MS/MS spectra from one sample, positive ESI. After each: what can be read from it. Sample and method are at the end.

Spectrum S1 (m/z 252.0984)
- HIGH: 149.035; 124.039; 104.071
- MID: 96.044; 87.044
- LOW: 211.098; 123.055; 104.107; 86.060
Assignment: Ion C11H14N3O4+, likely [M+H]+ of C11H13N3O4; structure open. Eluted at 2.5 min.
Annotated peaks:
- 149.035 C7H5N2O2+
- 124.039 C6H6NO2+
- 123.055 C6H7N2O+
- 104.071 C4H10NO2+
- 96.044 C5H6NO+
- 87.044 C4H7O2+
- 86.060 C4H8NO+

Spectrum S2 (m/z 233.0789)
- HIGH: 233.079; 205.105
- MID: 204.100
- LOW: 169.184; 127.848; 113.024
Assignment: No annotation. Eluted at 2.4 min.

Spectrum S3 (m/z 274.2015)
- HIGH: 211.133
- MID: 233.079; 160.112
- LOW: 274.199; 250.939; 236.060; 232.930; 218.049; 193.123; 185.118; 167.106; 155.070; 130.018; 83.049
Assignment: Composition C14H28NO4+; not identified further. Eluted at 2.6 min.
Annotated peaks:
- 274.199 precursor
- 211.133 C12H19O3+ loss of C2H9NO
- 193.123 C12H17O2+ loss of C2H11NO2
- 185.118 C10H17O3+ loss of C4H11NO
- 160.112 C11H14N+
- 83.049 C5H7O+

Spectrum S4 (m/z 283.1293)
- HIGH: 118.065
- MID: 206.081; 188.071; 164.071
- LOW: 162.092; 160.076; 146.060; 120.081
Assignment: Ion C13H19N2O5+, likely [M+NH4]+ of C13H15NO5; structure open. Likely class: Carboxylic acids and derivatives. Eluted at 2.4 min.
Structure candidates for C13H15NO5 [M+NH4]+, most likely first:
- CC(=O)NC(C(=O)O)C(OC(C)=O)c1ccccc1 (in silico): 17%
- none of these: 83%
Annotated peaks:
- 206.081 C11H12NO3+ loss of C2H7NO2
- 188.071 C11H10NO2+ loss of C2H9NO3
- 164.071 C9H10NO2+
- 146.060 C9H8NO+
- 120.081 C8H10N+
- 118.065 C8H8N+

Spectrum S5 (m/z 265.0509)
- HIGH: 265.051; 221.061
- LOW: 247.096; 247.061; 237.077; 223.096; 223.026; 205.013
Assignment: Ion C11H14NaO4S+, likely [M+Na]+ of C11H14O4S; structure open. This ion alone may not settle the call. Eluted at 2.6 min.
Annotated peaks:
- 265.051 precursor
- 221.061 C10H14NaO2S+ loss of CO2

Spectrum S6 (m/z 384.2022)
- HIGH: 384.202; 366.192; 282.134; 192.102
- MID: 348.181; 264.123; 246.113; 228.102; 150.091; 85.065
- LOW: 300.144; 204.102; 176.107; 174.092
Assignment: Ion C19H30NO7+, likely [M+H]+ of C19H29NO7; structure open. Eluted at 2.2 min.
Annotated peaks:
- 384.202 precursor
- 366.192 C19H28NO6+ loss of H2O
- 348.181 C19H26NO5+ loss of 2 H2O
- 300.144 C14H22NO6+ loss of C5H8O
- 282.134 C14H20NO5+
- 264.123 C14H18NO4+
- 204.102 C12H14NO2+
- 192.102 C11H14NO2+
- 176.107 C11H14NO+
- 174.092 C11H12NO+
- 150.091 C9H12NO+
- 85.065 C5H9O+

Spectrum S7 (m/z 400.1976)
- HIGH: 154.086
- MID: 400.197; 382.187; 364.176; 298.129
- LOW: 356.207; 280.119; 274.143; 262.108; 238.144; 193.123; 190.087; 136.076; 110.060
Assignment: Tentative composition C19H30NO8+. Eluted at 2.5 min.
Annotated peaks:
- 400.197 precursor
- 382.187 C19H28NO7+ loss of H2O
- 364.176 C19H26NO6+ loss of 2 H2O
- 356.207 C18H30NO6+ loss of CO2
- 298.129 C14H20NO6+
- 280.119 C14H18NO5+
- 238.144 C13H20NO3+
- 193.123 C12H17O2+
- 190.087 C11H12NO2+
- 154.086 C8H12NO2+
- 136.076 C8H10NO+
- 110.060 C6H8NO+

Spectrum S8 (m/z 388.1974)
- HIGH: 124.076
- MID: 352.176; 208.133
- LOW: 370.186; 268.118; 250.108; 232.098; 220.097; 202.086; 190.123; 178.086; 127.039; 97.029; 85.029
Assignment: Tentative composition C18H30NO8+. This ion alone may not settle the call. Eluted at 2.3 min.
Annotated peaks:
- 370.186 C18H28NO7+ loss of H2O
- 352.176 C18H26NO6+ loss of 2 H2O
- 268.118 C13H18NO5+
- 208.133 C12H18NO2+
- 202.086 C12H12NO2+
- 178.086 C10H12NO2+
- 127.039 C6H7O3+
- 124.076 C7H10NO+
- 97.029 C5H5O2+
- 85.029 C4H5O2+

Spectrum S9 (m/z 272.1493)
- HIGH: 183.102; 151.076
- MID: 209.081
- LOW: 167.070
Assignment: Composition C13H22NO5+; not identified further. Eluted at 2.5 min.
Annotated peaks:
- 209.081 C11H13O4+ loss of C2H9NO
- 183.102 C10H15O3+ loss of C3H7NO2
- 151.076 C9H11O2+

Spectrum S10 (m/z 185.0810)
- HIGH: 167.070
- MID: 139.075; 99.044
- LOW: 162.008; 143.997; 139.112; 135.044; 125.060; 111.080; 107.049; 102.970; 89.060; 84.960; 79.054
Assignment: Composition C9H13O4+; not identified further. Eluted at 2.6 min.
Annotated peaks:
- 167.070 C9H11O3+ loss of H2O
- 139.075 C8H11O2+ loss of CH2O2
- 135.044 C8H7O2+ loss of CH6O2
- 111.080 C7H11O+ loss of C2H2O3
- 107.049 C7H7O+ loss of C2H6O3
- 99.044 C5H7O2+ loss of C4H6O2
- 79.054 C6H7+

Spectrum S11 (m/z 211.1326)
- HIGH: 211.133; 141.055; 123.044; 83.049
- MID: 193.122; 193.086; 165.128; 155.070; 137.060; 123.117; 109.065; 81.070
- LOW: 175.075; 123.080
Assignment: Composition C12H19O3+; not identified further. Eluted at 2.6 min.
Annotated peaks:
- 211.133 precursor
- 193.122 C12H17O2+ loss of H2O
- 165.128 C11H17O+ loss of CH2O2
- 155.070 C8H11O3+ loss of C4H8
- 141.055 C7H9O3+ loss of C5H10
- 137.060 C8H9O2+ loss of C4H10O
- 123.117 C9H15+ loss of C3H4O3
- 123.080 C8H11O+ loss of C4H8O2
- 123.044 C7H7O2+ loss of C5H12O
- 109.065 C7H9O+
- 83.049 C5H7O+
- 81.070 C6H9+

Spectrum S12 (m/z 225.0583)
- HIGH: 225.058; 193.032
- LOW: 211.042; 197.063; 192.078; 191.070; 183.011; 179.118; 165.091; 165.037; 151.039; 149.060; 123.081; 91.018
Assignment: Tentative composition C11H13O3S+. Eluted at 2.6 min.
Annotated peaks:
- 225.058 precursor
- 211.042 C10H11O3S+ loss of CH2
- 197.063 C10H13O2S+ loss of CO
- 193.032 C10H9O2S+ loss of CH4O
- 191.070 C11H11O3+ loss of H2S
- 165.091 C10H13O2+ loss of COS
- 123.081 C8H11O+

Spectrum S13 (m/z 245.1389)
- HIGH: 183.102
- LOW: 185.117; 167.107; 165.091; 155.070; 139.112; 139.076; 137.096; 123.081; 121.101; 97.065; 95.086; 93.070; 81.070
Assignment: Composition C12H21O5+; not identified further. Eluted at 2.2 min.
Annotated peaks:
- 185.117 C10H17O3+ loss of C2H4O2
- 183.102 C10H15O3+ loss of C2H6O2
- 139.112 C9H15O+
- 139.076 C8H11O2+
- 137.096 C9H13O+
- 121.101 C9H13+
- 95.086 C7H11+
- 93.070 C7H9+
- 81.070 C6H9+

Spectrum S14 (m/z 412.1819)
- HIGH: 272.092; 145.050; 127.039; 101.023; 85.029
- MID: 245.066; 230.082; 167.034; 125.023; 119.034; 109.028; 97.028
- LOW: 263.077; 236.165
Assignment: Ion C16H30NO11+, likely [M+NH4]+ of C16H26O11; structure open. Eluted at 2.5 min.
Annotated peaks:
- 263.077 C10H15O8+
- 236.165 C14H22NO2+
- 167.034 C8H7O4+
- 145.050 C6H9O4+
- 127.039 C6H7O3+
- 125.023 C6H5O3+
- 119.034 C4H7O4+
- 109.028 C6H5O2+
- 101.023 C4H5O3+
- 97.028 C5H5O2+
- 85.029 C4H5O2+

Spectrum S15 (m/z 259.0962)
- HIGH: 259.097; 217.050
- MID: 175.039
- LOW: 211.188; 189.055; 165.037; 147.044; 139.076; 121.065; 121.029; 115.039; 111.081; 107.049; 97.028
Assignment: Composition C15H15O4+; not identified further. Eluted at 2.7 min.
Structure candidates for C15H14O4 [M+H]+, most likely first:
- 4-propan-2-yl-3,4-dihydropyrano[3,2-c]chromene-2,5-dione, CC(C)C1CC(=O)Oc2c1c(=O)oc1ccccc21: 10%
- none of these: 90%
Annotated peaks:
- 259.097 precursor
- 217.050 C12H9O4+ loss of C3H6
- 189.055 C11H9O3+ loss of C4H6O
- 175.039 C10H7O3+ loss of C5H8O
- 147.044 C9H7O2+
- 139.076 C8H11O2+
- 97.028 C5H5O2+

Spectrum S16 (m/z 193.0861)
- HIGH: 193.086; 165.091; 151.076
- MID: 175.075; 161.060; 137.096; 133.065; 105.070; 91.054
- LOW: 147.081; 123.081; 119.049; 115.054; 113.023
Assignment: Composition C11H13O3+; not identified further. Eluted at 2.5 min.
Annotated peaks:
- 193.086 precursor
- 175.075 C11H11O2+ loss of H2O
- 165.091 C10H13O2+ loss of CO
- 161.060 C10H9O2+ loss of CH4O
- 151.076 C9H11O2+ loss of C2H2O
- 147.081 C10H11O+ loss of CH2O2
- 137.096 C9H13O+ loss of C2O2
- 133.065 C9H9O+ loss of C2H4O2
- 123.081 C8H11O+ loss of C3H2O2
- 119.049 C8H7O+ loss of C3H6O2
- 115.054 C9H7+ loss of C2H6O3
- 113.023 C5H5O3+ loss of C6H8
- 105.070 C8H9+ loss of C3H4O3
- 91.054 C7H7+

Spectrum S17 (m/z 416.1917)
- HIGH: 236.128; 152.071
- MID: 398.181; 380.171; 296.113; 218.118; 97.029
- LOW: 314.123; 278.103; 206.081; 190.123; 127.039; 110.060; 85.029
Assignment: Composition C19H30NO9+; not identified further. Eluted at 2.3 min.
Annotated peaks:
- 398.181 C19H28NO8+ loss of H2O
- 380.171 C19H26NO7+ loss of 2 H2O
- 314.123 C14H20NO7+
- 296.113 C14H18NO6+
- 236.128 C13H18NO3+
- 218.118 C13H16NO2+
- 206.081 C11H12NO3+
- 190.123 C12H16NO+
- 152.071 C8H10NO2+
- 127.039 C6H7O3+
- 110.060 C6H8NO+
- 97.029 C5H5O2+
- 85.029 C4H5O2+

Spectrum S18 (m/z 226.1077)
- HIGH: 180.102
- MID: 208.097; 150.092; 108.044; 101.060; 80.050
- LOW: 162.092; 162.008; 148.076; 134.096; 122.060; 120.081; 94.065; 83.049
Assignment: Ion C11H16NO4+, likely [M+H]+ of C11H15NO4; structure open. Eluted at 2.2 min.
Structure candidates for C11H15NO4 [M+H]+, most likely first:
- 5-[2-formyl-5-(hydroxymethyl)pyrrol-1-yl]pentanoic acid, O=Cc1ccc(CO)n1CCCCC(=O)O (in silico): 11%
- none of these: 89%
Annotated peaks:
- 208.097 C11H14NO3+ loss of H2O
- 180.102 C10H14NO2+ loss of CH2O2
- 162.092 C10H12NO+ loss of CH2O2 + H2O
- 150.092 C9H12NO+ loss of C2H4O3
- 148.076 C9H10NO+ loss of C2H6O3
- 122.060 C7H8NO+
- 120.081 C8H10N+
- 108.044 C6H6NO+
- 101.060 C5H9O2+
- 83.049 C5H7O+
- 80.050 C5H6N+

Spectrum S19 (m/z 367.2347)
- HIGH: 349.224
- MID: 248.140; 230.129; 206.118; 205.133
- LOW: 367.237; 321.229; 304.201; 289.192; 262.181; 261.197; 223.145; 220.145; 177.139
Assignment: Tentative composition C18H31N4O4+. Eluted at 2.6 min.
Annotated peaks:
- 367.237 precursor
- 349.224 C18H29N4O3+ loss of H2O
- 321.229 C17H29N4O2+ loss of CH2O2
- 261.197 C16H25N2O+
- 248.140 C13H18N3O2+
- 220.145 C12H18N3O+
- 206.118 C12H16NO2+
- 205.133 C12H17N2O+

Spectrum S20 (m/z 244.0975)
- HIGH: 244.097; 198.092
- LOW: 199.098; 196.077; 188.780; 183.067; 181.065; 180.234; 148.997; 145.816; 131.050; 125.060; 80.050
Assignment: Composition C14H14NO3+; not identified further. Eluted at 2.3 min.
Annotated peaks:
- 244.097 precursor
- 198.092 C13H12NO+ loss of CH2O2
- 181.065 C13H9O+ loss of CH5NO2
- 131.050 C9H7O+
- 80.050 C5H6N+

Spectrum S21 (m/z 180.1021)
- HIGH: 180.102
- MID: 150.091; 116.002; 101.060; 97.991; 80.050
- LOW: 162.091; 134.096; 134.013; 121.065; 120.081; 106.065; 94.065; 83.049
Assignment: Composition C10H14NO2+; not identified further. Eluted at 2.2 min.
Annotated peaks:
- 180.102 precursor
- 162.091 C10H12NO+ loss of H2O
- 150.091 C9H12NO+ loss of CH2O
- 134.096 C9H12N+ loss of CH2O2
- 121.065 C8H9O+ loss of C2H5NO
- 120.081 C8H10N+ loss of C2H4O2
- 106.065 C7H8N+ loss of C3H6O2
- 101.060 C5H9O2+ loss of C5H5N
- 94.065 C6H8N+ loss of C4H6O2
- 83.049 C5H7O+ loss of C5H7NO
- 80.050 C5H6N+

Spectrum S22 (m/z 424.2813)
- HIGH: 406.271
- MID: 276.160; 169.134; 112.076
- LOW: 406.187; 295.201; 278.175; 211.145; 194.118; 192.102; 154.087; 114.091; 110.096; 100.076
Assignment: Tentative composition C22H38N3O5+. This ion alone may not settle the call. Eluted at 2.5 min.
Annotated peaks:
- 406.271 C22H36N3O4+ loss of H2O
- 295.201 C16H27N2O3+
- 278.175 C16H24NO3+
- 276.160 C16H22NO3+
- 194.118 C11H16NO2+
- 169.134 C9H17N2O+
- 154.087 C8H12NO2+
- 114.091 C6H12NO+
- 112.076 C6H10NO+
- 100.076 C5H10NO+

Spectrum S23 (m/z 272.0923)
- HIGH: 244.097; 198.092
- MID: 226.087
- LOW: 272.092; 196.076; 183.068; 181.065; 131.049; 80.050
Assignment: Composition C15H14NO4+; not identified further. Likely class: Carboxylic acids and derivatives. Eluted at 2.2 min.
Structure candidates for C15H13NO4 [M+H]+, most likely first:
- O=Cc1ccc2n1C(Cc1ccc(O)cc1)C(=O)OC2: 12%
- none of these: 88%
Annotated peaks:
- 272.092 precursor
- 244.097 C14H14NO3+ loss of CO
- 226.087 C14H12NO2+ loss of CH2O2
- 198.092 C13H12NO+ loss of C2H2O3
- 181.065 C13H9O+ loss of C2H5NO3

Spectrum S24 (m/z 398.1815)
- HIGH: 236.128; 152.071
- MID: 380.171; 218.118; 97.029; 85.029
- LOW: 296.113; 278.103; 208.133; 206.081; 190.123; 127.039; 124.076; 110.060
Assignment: Composition C19H28NO8+; not identified further. Eluted at 2.3 min.
Annotated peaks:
- 380.171 C19H26NO7+ loss of H2O
- 296.113 C14H18NO6+
- 278.103 C14H16NO5+
- 236.128 C13H18NO3+
- 218.118 C13H16NO2+
- 208.133 C12H18NO2+
- 206.081 C11H12NO3+
- 190.123 C12H16NO+
- 152.071 C8H10NO2+
- 127.039 C6H7O3+
- 124.076 C7H10NO+
- 110.060 C6H8NO+
- 97.029 C5H5O2+
- 85.029 C4H5O2+

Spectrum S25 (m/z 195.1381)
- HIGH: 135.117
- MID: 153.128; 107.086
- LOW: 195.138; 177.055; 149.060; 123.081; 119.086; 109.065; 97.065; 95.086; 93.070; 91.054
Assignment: Composition C12H19O2+; not identified further. Eluted at 2.3 min.
Annotated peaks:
- 195.138 precursor
- 153.128 C10H17O+ loss of C2H2O
- 135.117 C10H15+ loss of C2H4O2
- 123.081 C8H11O+ loss of C4H8O
- 107.086 C8H11+ loss of C4H8O2
- 93.070 C7H9+

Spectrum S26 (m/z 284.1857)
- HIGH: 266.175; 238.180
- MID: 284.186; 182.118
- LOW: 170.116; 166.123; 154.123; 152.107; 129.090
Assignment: Composition C15H26NO4+; not identified further. Eluted at 2.4 min.
Annotated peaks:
- 284.186 precursor
- 266.175 C15H24NO3+ loss of H2O
- 238.180 C14H24NO2+ loss of CH2O2
- 182.118 C10H16NO2+
- 154.123 C9H16NO+
- 152.107 C9H14NO+

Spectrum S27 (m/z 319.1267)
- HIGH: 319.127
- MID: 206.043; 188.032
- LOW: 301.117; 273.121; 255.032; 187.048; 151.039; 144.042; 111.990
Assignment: Ion C14H20N2NaO5+, likely [M+Na]+ of C14H20N2O5; structure open. Eluted at 2.5 min.
Structure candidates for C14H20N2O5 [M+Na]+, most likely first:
- CCC(C)C(NC(=O)CCCN1C(=O)C=CC1=O)C(=O)O (in silico): 6%
- CC(C)CC(NC(=O)CCCN1C(=O)C=CC1=O)C(=O)O (in silico): 5%
- none of these: 89%
Annotated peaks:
- 319.127 precursor
- 301.117 C14H18N2NaO4+ loss of H2O
- 273.121 C13H18N2NaO3+ loss of CH2O2
- 206.043 C8H9NNaO4+
- 188.032 C8H7NNaO3+
- 187.048 C8H8N2NaO2+
- 151.039 C8H7O3+

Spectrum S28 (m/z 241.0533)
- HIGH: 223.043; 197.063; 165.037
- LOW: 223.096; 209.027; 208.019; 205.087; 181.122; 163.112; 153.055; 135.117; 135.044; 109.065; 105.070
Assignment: Tentative composition C11H13O4S+. Eluted at 2.4 min.
Annotated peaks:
- 223.043 C11H11O3S+ loss of H2O
- 209.027 C10H9O3S+ loss of CH4O
- 197.063 C10H13O2S+ loss of CO2
- 165.037 C9H9OS+ loss of C2H4O3
- 153.055 C8H9O3+ loss of C3H4OS

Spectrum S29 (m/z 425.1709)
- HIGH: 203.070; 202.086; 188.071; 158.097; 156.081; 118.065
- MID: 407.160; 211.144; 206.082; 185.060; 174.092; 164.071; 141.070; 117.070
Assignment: Ion C23H25N2O6+, likely [M+H]+ of C23H24N2O6; structure open. Likely class: Carboxylic acids and derivatives. Eluted at 2.3 min.
Annotated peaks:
- 407.160 C23H23N2O5+ loss of H2O
- 211.144 C11H19N2O2+
- 206.082 C11H12NO3+
- 203.070 C12H11O3+
- 202.086 C12H12NO2+
- 188.071 C11H10NO2+
- 185.060 C12H9O2+
- 174.092 C11H12NO+
- 164.071 C9H10NO2+
- 158.097 C11H12N+
- 156.081 C11H10N+
- 141.070 C11H9+
- 118.065 C8H8N+
- 117.070 C9H9+

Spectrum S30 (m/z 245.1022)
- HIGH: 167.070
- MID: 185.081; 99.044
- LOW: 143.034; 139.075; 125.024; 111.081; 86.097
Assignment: Ion C11H17O6+, likely [M+H]+ of C11H16O6; structure open. Eluted at 2.6 min.
Annotated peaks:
- 185.081 C9H13O4+ loss of C2H4O2
- 167.070 C9H11O3+ loss of C2H6O3
- 139.075 C8H11O2+
- 99.044 C5H7O2+

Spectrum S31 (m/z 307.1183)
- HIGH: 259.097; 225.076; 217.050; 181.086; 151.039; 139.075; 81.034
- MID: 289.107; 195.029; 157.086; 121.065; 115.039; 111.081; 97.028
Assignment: Composition C16H19O6+; not identified further. Eluted at 2.7 min.
Annotated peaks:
- 289.107 C16H17O5+ loss of H2O
- 259.097 C15H15O4+ loss of CH4O2
- 225.076 C11H13O5+ loss of C5H6O
- 217.050 C12H9O4+ loss of C4H10O2
- 195.029 C9H7O5+
- 181.086 C10H13O3+
- 157.086 C8H13O3+
- 151.039 C8H7O3+
- 139.075 C8H11O2+
- 121.065 C8H9O+
- 115.039 C5H7O3+
- 111.081 C7H11O+
- 97.028 C5H5O2+
- 81.034 C5H5O+

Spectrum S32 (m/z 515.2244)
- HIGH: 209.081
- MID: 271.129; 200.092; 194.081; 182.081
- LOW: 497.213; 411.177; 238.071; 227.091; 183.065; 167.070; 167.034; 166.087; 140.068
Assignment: Tentative composition C23H35N2O11+. Eluted at 2.2 min.
Annotated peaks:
- 497.213 C23H33N2O10+ loss of H2O
- 411.177 C19H27N2O8+
- 271.129 C12H19N2O5+
- 238.071 C11H12NO5+
- 227.091 C11H15O5+
- 209.081 C11H13O4+
- 200.092 C9H14NO4+
- 194.081 C10H12NO3+
- 183.065 C9H11O4+
- 182.081 C9H12NO3+
- 167.070 C9H11O3+
- 167.034 C8H7O4+
- 166.087 C9H12NO2+

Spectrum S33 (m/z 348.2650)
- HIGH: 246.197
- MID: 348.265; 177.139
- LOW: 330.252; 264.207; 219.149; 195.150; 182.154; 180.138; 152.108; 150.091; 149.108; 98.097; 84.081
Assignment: Ion C20H34N3O2+, likely [M+H]+ of C20H33N3O2; structure open. Eluted at 2.4 min.
Annotated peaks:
- 348.265 precursor
- 264.207 C15H26N3O+ loss of C5H8O
- 246.197 C15H24N3+
- 219.149 C13H19N2O+
- 195.150 C11H19N2O+
- 182.154 C11H20NO+
- 180.138 C11H18NO+
- 177.139 C11H17N2+
- 152.108 C9H14NO+
- 150.091 C9H12NO+
- 149.108 C9H13N2+
- 98.097 C6H12N+
- 84.081 C5H10N+

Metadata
Source: Bacillus subtilis
Instrument: Q Exactive
Title: Bacillus-Fungus interaction IV
